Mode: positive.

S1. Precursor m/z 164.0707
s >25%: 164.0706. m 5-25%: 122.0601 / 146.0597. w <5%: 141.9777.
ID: Ion C9H10NO2+, likely [M+H]+ of C9H9NO2; structure open. (p = 0.90). RT 1.1 min.
Peaks: 122.0601 = C7H8NO+; 146.0597 = C9H8NO+; 164.0706 = C9H10NO2+ precursor

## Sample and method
Organism: Rattus
Instrument: Q Exactive
Preparation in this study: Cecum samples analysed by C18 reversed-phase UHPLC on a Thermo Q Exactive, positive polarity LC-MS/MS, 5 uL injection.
Material: cecum
Method: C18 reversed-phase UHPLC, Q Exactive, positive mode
Dataset: SEED - Rat Cecum
